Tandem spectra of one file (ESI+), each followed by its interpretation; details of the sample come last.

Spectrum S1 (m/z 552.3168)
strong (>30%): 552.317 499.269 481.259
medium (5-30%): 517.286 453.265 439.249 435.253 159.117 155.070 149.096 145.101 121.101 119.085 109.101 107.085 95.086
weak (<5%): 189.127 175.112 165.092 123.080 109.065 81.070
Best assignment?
C29H46NO9+; most likely C29H42O9 as [M+NH4]+. No structure assigned. (p = 0.98). It comes off at 483 s.
Assigned peaks: 81.070 C6H9+; 95.086 C7H11+; 107.085 C8H11+; 109.065 C7H9O+; 109.101 C8H13+; 119.085 C9H11+; 123.080 C8H11O+; 145.101 C11H13+; 149.096 C10H13O+; 155.070 C8H11O3+; 159.117 C12H15+; 165.092 C10H13O2+; 175.112 C12H15O+; 189.127 C13H17O+; 435.253 C28H35O4+; 481.259 C29H37O6+; 499.269 C29H39O7+; 552.317 C29H46NO9+ (precursor)

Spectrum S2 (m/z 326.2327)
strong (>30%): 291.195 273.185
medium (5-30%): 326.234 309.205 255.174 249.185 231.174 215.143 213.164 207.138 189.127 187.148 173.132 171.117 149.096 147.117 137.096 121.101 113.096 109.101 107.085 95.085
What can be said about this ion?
The ion is C18H32NO4+. (p = 1.00). It comes off at 476 s.
Assigned peaks: 95.085 C7H11+; 107.085 C8H11+; 109.101 C8H13+; 113.096 C7H13O+; 137.096 C9H13O+; 147.117 C11H15+; 149.096 C10H13O+; 171.117 C13H15+; 173.132 C13H17+; 207.138 C13H19O2+; 213.164 C16H21+; 215.143 C15H19O+; 231.174 C16H23O+; 249.185 C16H25O2+; 255.174 C18H23O+; 273.185 C18H25O2+; 291.195 C18H27O3+; 309.205 C18H29O4+; 326.234 C18H32NO4+ (precursor)

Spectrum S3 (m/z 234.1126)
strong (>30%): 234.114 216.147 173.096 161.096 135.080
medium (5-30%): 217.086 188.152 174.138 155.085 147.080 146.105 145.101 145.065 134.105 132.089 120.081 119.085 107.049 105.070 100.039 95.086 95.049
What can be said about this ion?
The ion is C13H16NO3+. (p = 1.00). It comes off at 491 s.
Assigned peaks: 95.049 C6H7O+; 95.086 C7H11+; 100.039 C4H6NO2+; 105.070 C8H9+; 107.049 C7H7O+; 119.085 C9H11+; 120.081 C8H10N+; 135.080 C9H11O+; 145.065 C10H9O+; 145.101 C11H13+; 147.080 C10H11O+; 155.085 C12H11+; 161.096 C11H13O+; 173.096 C12H13O+; 217.086 C13H13O3+; 234.114 C13H16NO3+ (precursor)

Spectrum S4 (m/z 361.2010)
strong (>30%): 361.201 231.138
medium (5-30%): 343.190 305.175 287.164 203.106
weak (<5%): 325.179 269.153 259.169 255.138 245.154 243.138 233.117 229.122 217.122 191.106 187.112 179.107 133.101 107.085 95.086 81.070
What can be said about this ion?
The ion is C21H29O5+. (p = 0.99). It comes off at 484 s.
Assigned peaks: 81.070 C6H9+; 95.086 C7H11+; 107.085 C8H11+; 179.107 C11H15O2+; 187.112 C13H15O+; 191.106 C12H15O2+; 203.106 C13H15O2+; 217.122 C14H17O2+; 229.122 C15H17O2+; 231.138 C15H19O2+; 233.117 C14H17O3+; 243.138 C16H19O2+; 245.154 C16H21O2+; 255.138 C17H19O2+; 259.169 C17H23O2+; 269.153 C18H21O2+; 287.164 C18H23O3+; 305.175 C18H25O4+; 325.179 C21H25O3+; 343.190 C21H27O4+; 361.201 C21H29O5+ (precursor)

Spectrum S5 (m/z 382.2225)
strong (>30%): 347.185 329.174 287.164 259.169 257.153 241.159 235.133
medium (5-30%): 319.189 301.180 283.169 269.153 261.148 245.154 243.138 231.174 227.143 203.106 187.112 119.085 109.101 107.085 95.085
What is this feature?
C20H32NO6+; most likely C20H28O6 as [M+NH4]+. No structure assigned. (p = 0.99). It comes off at 490 s.
Assigned peaks: 95.085 C7H11+; 107.085 C8H11+; 109.101 C8H13+; 119.085 C9H11+; 187.112 C13H15O+; 203.106 C13H15O2+; 231.174 C16H23O+; 235.133 C14H19O3+; 241.159 C17H21O+; 245.154 C16H21O2+; 257.153 C17H21O2+; 259.169 C17H23O2+; 261.148 C16H21O3+; 269.153 C18H21O2+; 283.169 C19H23O2+; 287.164 C18H23O3+; 301.180 C19H25O3+; 319.189 C19H27O4+; 329.174 C20H25O4+; 347.185 C20H27O5+

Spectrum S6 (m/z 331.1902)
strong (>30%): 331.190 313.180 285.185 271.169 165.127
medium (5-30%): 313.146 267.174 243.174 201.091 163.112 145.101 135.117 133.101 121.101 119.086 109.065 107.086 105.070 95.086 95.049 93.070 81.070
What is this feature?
The ion is C20H27O4+. (p = 1.00). It comes off at 474 s.
Assigned peaks: 81.070 C6H9+; 93.070 C7H9+; 95.049 C6H7O+; 95.086 C7H11+; 105.070 C8H9+; 107.086 C8H11+; 109.065 C7H9O+; 119.086 C9H11+; 135.117 C10H15+; 145.101 C11H13+; 163.112 C11H15O+; 165.127 C11H17O+; 201.091 C13H13O2+; 243.174 C17H23O+; 267.174 C19H23O+; 271.169 C18H23O2+; 285.185 C19H25O2+; 313.180 C20H25O3+; 331.190 C20H27O4+ (precursor)

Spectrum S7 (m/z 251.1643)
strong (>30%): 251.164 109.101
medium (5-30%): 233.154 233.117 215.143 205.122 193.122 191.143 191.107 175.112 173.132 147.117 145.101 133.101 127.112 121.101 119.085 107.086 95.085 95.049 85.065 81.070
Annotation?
The ion is C15H23O3+. (p = 1.00). It comes off at 494 s.
Assigned peaks: 81.070 C6H9+; 85.065 C5H9O+; 95.049 C6H7O+; 95.085 C7H11+; 107.086 C8H11+; 109.101 C8H13+; 119.085 C9H11+; 127.112 C8H15O+; 145.101 C11H13+; 147.117 C11H15+; 173.132 C13H17+; 175.112 C12H15O+; 191.107 C12H15O2+; 191.143 C13H19O+; 193.122 C12H17O2+; 205.122 C13H17O2+; 215.143 C15H19O+; 233.154 C15H21O2+; 251.164 C15H23O3+ (precursor)

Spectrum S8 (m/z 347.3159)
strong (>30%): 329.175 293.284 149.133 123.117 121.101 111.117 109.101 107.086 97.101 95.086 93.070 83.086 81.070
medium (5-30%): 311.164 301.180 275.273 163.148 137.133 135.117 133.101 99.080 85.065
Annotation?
The ion is C20H43O4+. Another ion of the same compound would help confirm this. (p = 0.92). It comes off at 496 s.
Assigned peaks: 81.070 C6H9+; 83.086 C6H11+; 85.065 C5H9O+; 93.070 C7H9+; 95.086 C7H11+; 97.101 C7H13+; 99.080 C6H11O+; 107.086 C8H11+; 109.101 C8H13+; 111.117 C8H15+; 123.117 C9H15+; 135.117 C10H15+; 137.133 C10H17+; 149.133 C11H17+; 163.148 C12H19+; 275.273 C20H35+; 293.284 C20H37O+

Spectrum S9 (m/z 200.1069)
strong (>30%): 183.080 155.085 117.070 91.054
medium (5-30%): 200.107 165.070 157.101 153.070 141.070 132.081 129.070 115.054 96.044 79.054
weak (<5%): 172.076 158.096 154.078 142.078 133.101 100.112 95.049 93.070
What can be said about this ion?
The ion is C13H14NO+. (p = 1.00). It comes off at 477 s.
Assigned peaks: 79.054 C6H7+; 91.054 C7H7+; 93.070 C7H9+; 96.044 C5H6NO+; 115.054 C9H7+; 117.070 C9H9+; 129.070 C10H9+; 132.081 C9H10N+; 141.070 C11H9+; 153.070 C12H9+; 155.085 C12H11+; 157.101 C12H13+; 165.070 C13H9+; 183.080 C13H11O+; 200.107 C13H14NO+ (precursor)

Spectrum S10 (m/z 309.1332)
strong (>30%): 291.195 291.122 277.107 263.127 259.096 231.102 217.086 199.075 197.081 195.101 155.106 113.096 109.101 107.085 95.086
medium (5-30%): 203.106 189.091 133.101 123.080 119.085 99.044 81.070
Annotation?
C16H21O6+; most likely C16H20O6 as [M+H]+. No structure assigned. (p = 0.82). It comes off at 472 s.
Possible structures for C16H20O6 [M+H]+ (probability): COC1=C(OC)C(=O)C(CC=C(C)CCC(=O)O)=C(C)C1=O (0.10); COC1=C(OC)C(=O)C(CCC2(C)CCC(=O)O2)=C(C)C1=O (0.07); COCC12C(=O)C(OC)=CC(=O)C1CC=C(C)C2CC(=O)O (0.05); not listed (0.78)
Assigned peaks: 81.070 C6H9+; 95.086 C7H11+; 99.044 C5H7O2+; 107.085 C8H11+; 109.101 C8H13+; 113.096 C7H13O+; 119.085 C9H11+; 123.080 C8H11O+; 155.106 C9H15O2+; 189.091 C12H13O2+; 195.101 C11H15O3+; 197.081 C10H13O4+; 199.075 C13H11O2+; 203.106 C13H15O2+; 217.086 C13H13O3+; 231.102 C14H15O3+; 259.096 C15H15O4+; 263.127 C15H19O4+; 277.107 C15H17O5+; 291.122 C16H19O5+

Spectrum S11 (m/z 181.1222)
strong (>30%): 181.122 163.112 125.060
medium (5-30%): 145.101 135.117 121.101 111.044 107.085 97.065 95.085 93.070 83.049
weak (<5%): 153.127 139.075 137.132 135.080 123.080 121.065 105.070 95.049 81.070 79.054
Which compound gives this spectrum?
The ion is C11H17O2+. (p = 1.00). It comes off at 486 s.
Assigned peaks: 79.054 C6H7+; 81.070 C6H9+; 83.049 C5H7O+; 93.070 C7H9+; 95.049 C6H7O+; 95.085 C7H11+; 97.065 C6H9O+; 105.070 C8H9+; 107.085 C8H11+; 111.044 C6H7O2+; 121.065 C8H9O+; 123.080 C8H11O+; 125.060 C7H9O2+; 135.080 C9H11O+; 135.117 C10H15+; 137.132 C10H17+; 139.075 C8H11O2+; 145.101 C11H13+; 153.127 C10H17O+; 163.112 C11H15O+; 181.122 C11H17O2+ (precursor)

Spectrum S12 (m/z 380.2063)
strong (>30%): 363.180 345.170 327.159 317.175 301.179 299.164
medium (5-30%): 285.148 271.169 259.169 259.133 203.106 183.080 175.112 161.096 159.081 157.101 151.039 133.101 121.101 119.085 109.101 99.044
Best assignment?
C20H30NO6+; most likely C20H26O6 as [M+NH4]+. No structure assigned. (p = 0.94). It comes off at 473 s.
Assigned peaks: 99.044 C5H7O2+; 109.101 C8H13+; 119.085 C9H11+; 151.039 C8H7O3+; 157.101 C12H13+; 159.081 C11H11O+; 161.096 C11H13O+; 175.112 C12H15O+; 183.080 C13H11O+; 203.106 C13H15O2+; 259.133 C16H19O3+; 259.169 C17H23O2+; 271.169 C18H23O2+; 285.148 C18H21O3+; 299.164 C19H23O3+; 301.179 C19H25O3+; 317.175 C19H25O4+; 327.159 C20H23O4+; 345.170 C20H25O5+; 363.180 C20H27O6+

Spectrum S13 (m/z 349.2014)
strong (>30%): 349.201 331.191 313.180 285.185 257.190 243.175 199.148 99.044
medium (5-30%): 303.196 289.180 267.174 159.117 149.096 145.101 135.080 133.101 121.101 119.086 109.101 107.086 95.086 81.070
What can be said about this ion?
C20H29O5+; most likely C20H28O5 as [M+H]+. No structure assigned. Class: Prenol lipids. (p = 0.93). It comes off at 497 s.
Assigned peaks: 81.070 C6H9+; 95.086 C7H11+; 99.044 C5H7O2+; 107.086 C8H11+; 109.101 C8H13+; 119.086 C9H11+; 135.080 C9H11O+; 145.101 C11H13+; 149.096 C10H13O+; 159.117 C12H15+; 199.148 C15H19+; 243.175 C17H23O+; 257.190 C18H25O+; 267.174 C19H23O+; 285.185 C19H25O2+; 289.180 C18H25O3+; 303.196 C19H27O3+; 313.180 C20H25O3+; 331.191 C20H27O4+; 349.201 C20H29O5+ (precursor)

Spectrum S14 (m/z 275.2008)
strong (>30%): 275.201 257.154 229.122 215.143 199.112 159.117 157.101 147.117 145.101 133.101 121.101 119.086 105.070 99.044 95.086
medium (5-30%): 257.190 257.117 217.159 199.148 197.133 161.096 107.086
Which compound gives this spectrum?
The ion is C18H27O2+. (p = 1.00). It comes off at 499 s.
Assigned peaks: 95.086 C7H11+; 99.044 C5H7O2+; 105.070 C8H9+; 107.086 C8H11+; 119.086 C9H11+; 145.101 C11H13+; 147.117 C11H15+; 157.101 C12H13+; 159.117 C12H15+; 161.096 C11H13O+; 197.133 C15H17+; 199.148 C15H19+; 215.143 C15H19O+; 217.159 C15H21O+; 257.190 C18H25O+; 275.201 C18H27O2+ (precursor)

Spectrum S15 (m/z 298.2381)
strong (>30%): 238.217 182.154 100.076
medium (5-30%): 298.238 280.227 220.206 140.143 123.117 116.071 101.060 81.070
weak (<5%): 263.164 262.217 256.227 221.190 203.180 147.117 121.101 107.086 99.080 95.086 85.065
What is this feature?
The ion is C17H32NO3+. (p = 1.00). It comes off at 498 s.
Assigned peaks: 81.070 C6H9+; 99.080 C6H11O+; 100.076 C5H10NO+; 101.060 C5H9O2+; 116.071 C5H10NO2+; 123.117 C9H15+; 140.143 C9H18N+; 182.154 C11H20NO+; 220.206 C15H26N+; 238.217 C15H28NO+; 280.227 C17H30NO2+; 298.238 C17H32NO3+ (precursor)

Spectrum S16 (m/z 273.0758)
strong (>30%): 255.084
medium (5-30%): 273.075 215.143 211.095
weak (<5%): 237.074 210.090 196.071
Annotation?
Unassigned. It comes off at 490 s.

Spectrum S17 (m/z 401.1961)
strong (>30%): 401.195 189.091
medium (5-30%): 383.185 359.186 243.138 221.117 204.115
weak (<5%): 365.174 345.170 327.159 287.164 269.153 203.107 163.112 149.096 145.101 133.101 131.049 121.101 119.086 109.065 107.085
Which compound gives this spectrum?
The ion is C23H29O6+. (p = 1.00). It comes off at 495 s.
Assigned peaks: 107.085 C8H11+; 109.065 C7H9O+; 119.086 C9H11+; 131.049 C9H7O+; 145.101 C11H13+; 149.096 C10H13O+; 163.112 C11H15O+; 189.091 C12H13O2+; 203.107 C13H15O2+; 204.115 C13H16O2+•; 221.117 C13H17O3+; 243.138 C16H19O2+; 269.153 C18H21O2+; 287.164 C18H23O3+; 327.159 C20H23O4+; 345.170 C20H25O5+; 359.186 C21H27O5+; 365.174 C23H25O4+; 383.185 C23H27O5+; 401.195 C23H29O6+ (precursor)

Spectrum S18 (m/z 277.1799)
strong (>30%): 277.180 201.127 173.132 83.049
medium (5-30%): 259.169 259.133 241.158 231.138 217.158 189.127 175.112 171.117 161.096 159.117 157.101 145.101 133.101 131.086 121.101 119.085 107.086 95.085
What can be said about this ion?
The ion is C17H25O3+. (p = 0.99). It comes off at 472 s.
Assigned peaks: 83.049 C5H7O+; 95.085 C7H11+; 107.086 C8H11+; 119.085 C9H11+; 131.086 C10H11+; 145.101 C11H13+; 157.101 C12H13+; 159.117 C12H15+; 161.096 C11H13O+; 171.117 C13H15+; 173.132 C13H17+; 175.112 C12H15O+; 189.127 C13H17O+; 201.127 C14H17O+; 217.158 C15H21O+; 231.138 C15H19O2+; 241.158 C17H21O+; 259.169 C17H23O2+; 277.180 C17H25O3+ (precursor)

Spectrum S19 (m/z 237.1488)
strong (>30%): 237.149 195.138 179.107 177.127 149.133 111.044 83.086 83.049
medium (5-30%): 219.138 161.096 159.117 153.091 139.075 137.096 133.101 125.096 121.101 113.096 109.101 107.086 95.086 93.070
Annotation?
The ion is C14H21O3+. (p = 1.00). It comes off at 497 s.
Assigned peaks: 83.049 C5H7O+; 83.086 C6H11+; 93.070 C7H9+; 95.086 C7H11+; 107.086 C8H11+; 109.101 C8H13+; 111.044 C6H7O2+; 113.096 C7H13O+; 125.096 C8H13O+; 137.096 C9H13O+; 139.075 C8H11O2+; 149.133 C11H17+; 153.091 C9H13O2+; 159.117 C12H15+; 161.096 C11H13O+; 177.127 C12H17O+; 179.107 C11H15O2+; 195.138 C12H19O2+; 219.138 C14H19O2+; 237.149 C14H21O3+ (precursor)

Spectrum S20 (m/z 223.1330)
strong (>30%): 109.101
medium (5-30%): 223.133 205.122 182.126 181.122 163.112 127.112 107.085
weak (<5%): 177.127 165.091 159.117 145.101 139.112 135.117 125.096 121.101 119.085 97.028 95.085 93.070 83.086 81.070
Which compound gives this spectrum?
The ion is C13H19O3+. (p = 1.00). It comes off at 475 s.
Assigned peaks: 97.028 C5H5O2+; 107.085 C8H11+; 109.101 C8H13+; 119.085 C9H11+; 125.096 C8H13O+; 127.112 C8H15O+; 135.117 C10H15+; 163.112 C11H15O+; 181.122 C11H17O2+; 205.122 C13H17O2+; 223.133 C13H19O3+ (precursor)

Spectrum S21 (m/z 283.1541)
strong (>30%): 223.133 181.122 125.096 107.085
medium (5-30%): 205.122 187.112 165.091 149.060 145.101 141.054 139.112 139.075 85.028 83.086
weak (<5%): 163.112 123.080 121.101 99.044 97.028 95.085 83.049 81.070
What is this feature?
The ion is C15H23O5+. (p = 1.00). It comes off at 477 s.
Assigned peaks: 83.086 C6H11+; 85.028 C4H5O2+; 107.085 C8H11+; 125.096 C8H13O+; 139.075 C8H11O2+; 139.112 C9H15O+; 141.054 C7H9O3+; 145.101 C11H13+; 149.060 C9H9O2+; 165.091 C10H13O2+; 181.122 C11H17O2+; 187.112 C13H15O+; 205.122 C13H17O2+; 223.133 C13H19O3+

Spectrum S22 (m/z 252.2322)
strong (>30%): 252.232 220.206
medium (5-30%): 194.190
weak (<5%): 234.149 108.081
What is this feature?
The ion is C16H30NO+. (p = 0.99). It comes off at 494 s.
Assigned peaks: 194.190 C13H24N+; 220.206 C15H26N+; 252.232 C16H30NO+ (precursor)

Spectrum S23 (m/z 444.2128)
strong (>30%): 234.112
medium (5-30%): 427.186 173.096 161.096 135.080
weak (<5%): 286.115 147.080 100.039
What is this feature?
The ion is C23H30N3O6+. (p = 1.00). It comes off at 487 s.
Assigned peaks: 135.080 C9H11O+; 161.096 C11H13O+; 173.096 C12H13O+; 234.112 C13H16NO3+; 427.186 C23H27N2O6+

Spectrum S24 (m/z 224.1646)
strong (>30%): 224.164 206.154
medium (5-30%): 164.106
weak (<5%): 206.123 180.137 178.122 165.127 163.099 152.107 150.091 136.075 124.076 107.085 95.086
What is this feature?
C13H22NO2+; most likely C13H21NO2 as [M+H]+. No structure assigned. (p = 0.93). It comes off at 483 s.
Assigned peaks: 136.075 C8H10NO+; 152.107 C9H14NO+; 164.106 C10H14NO+; 178.122 C11H16NO+; 206.154 C13H20NO+; 224.164 C13H22NO2+ (precursor)

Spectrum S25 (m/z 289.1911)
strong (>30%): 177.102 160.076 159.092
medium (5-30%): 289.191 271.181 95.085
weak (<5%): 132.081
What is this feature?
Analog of Trp-C7:0 (CCCCCCC(=O)NC(Cc1c[nH]c2ccccc12)C(=O)O); mass difference -27.9949, -CO. Ion C17H25N2O2+, neutral C17H24N2O2. It comes off at 476 s.
Assigned peaks: 95.085 C7H11+; 132.081 C9H10N+; 159.092 C10H11N2+; 160.076 C10H10NO+; 177.102 C10H13N2O+; 271.181 C17H23N2O+; 289.191 C17H25N2O2+ (precursor)

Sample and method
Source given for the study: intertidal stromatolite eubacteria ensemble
Instrument: Q Exactive
Material: pool water (dissolved organic matter)
Site: S8
Method: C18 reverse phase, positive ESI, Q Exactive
Setting: stromatolite barrage pool
Project: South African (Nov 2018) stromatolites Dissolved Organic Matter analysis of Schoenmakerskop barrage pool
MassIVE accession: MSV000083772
